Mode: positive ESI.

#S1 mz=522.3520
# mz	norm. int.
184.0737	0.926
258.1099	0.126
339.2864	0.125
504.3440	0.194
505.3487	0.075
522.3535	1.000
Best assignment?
Lipid LPC 18:1 (C26H52NO7P, [M+H]+), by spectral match. Class: lysophosphatidylcholine. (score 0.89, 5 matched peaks). Eluted at 13.4 min.
Assigned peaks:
  184.0737: C5H15NO4P+
  258.1099: C8H21NO6P+
  504.3440: C26H51NO6P+ loss of H2O
  522.3535: C26H53NO7P+ (precursor)

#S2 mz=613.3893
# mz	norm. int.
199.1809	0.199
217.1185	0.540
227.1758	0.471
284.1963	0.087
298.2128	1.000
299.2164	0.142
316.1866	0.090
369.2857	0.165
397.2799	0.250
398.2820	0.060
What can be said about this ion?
Likely formula C29H52N6O8 ([M+H]+, ion C29H53N6O8+). Class: Polypeptides. Eluted at 4.5 min.
Assigned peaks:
  199.1809: C11H23N2O+
  227.1758: C12H23N2O2+
  284.1963: C14H26N3O3+
  298.2128: C15H28N3O3+
  316.1866: C14H26N3O5+
  369.2857: C19H37N4O3+

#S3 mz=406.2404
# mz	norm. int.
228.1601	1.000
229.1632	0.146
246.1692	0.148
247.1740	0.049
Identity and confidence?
Likely formula C19H35NO8 ([M+H]+, ion C19H36NO8+). Eluted at 6.0 min.
Assigned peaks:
  228.1601: C12H22NO3+
  246.1692: C12H24NO4+

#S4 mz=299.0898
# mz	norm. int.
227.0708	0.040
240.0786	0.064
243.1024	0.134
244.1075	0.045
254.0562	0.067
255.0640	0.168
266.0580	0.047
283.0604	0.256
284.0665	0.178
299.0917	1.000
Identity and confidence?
Likely formula C17H14O5 ([M+H]+, ion C17H15O5+). Eluted at 6.9 min.
Ranked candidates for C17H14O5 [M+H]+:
  3-(3,4-dimethoxyphenyl)-7-hydroxy-2H-chromen-2-one, COc1ccc(-c2cc3ccc(O)cc3oc2=O)cc1OC 0.15
  COc1cc2occ(-c3ccc(O)cc3)c(=O)c2cc1OC 0.07
  other 0.78
Assigned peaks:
  227.0708: C14H11O3+ loss of C3H4O2
  240.0786: C15H12O3+•
  243.1024: C15H15O3+ loss of C2O2
  254.0562: C15H10O4+•
  255.0640: C15H11O4+ loss of C2H4O
  266.0580: C16H10O4+•
  283.0604: C16H11O5+ loss of CH4
  284.0665: C16H12O5+•
  299.0917: C17H15O5+ (precursor)

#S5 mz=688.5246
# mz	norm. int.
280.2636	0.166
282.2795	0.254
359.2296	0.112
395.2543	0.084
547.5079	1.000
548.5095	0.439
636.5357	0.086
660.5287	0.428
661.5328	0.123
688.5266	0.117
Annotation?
Likely formula C38H74NO7P ([M+H]+, ion C38H75NO7P+). Class: Glycerophospholipids. Eluted at 16.9 min.
Assigned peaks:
  280.2636: C18H34NO+
  282.2795: C18H36NO+
  395.2543: C19H40O6P+
  547.5079: C36H67O3+
  660.5287: C37H75NO6P+ loss of CO
  688.5266: C38H75NO7P+ (precursor)

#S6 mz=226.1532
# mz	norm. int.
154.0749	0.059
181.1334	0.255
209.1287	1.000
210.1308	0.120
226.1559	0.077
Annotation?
Likely formula C11H19N3O2 ([M+H]+, ion C11H20N3O2+). Class: Carboxylic acids and derivatives. Eluted at 0.7 min.
Ranked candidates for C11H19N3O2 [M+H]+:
  NCCCCC1NC(=O)C2CCCN2C1=O 0.40
  other 0.60
Assigned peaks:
  181.1334: C10H17N2O+ loss of CH3NO
  209.1287: C11H17N2O2+ loss of NH3
  226.1559: C11H20N3O2+ (precursor)

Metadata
Organism: Sorangium cellulosum
Mass spectrometer: maXis 4G
Preparation in this study: Culture extracts (pools of three biological replicates) and medium blank extracts; LC-MS on maXis 4G qTOF, auto-MS2 versus SPL-MS2 acquisition.
Sample metadata: strain: So ce38; method: auto-MS2; extract: culture extract; medium: H medium
Dataset: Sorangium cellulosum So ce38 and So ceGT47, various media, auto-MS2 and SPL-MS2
Keywords: myxobacteria, Sorangium cellulosum, SPL-MS2
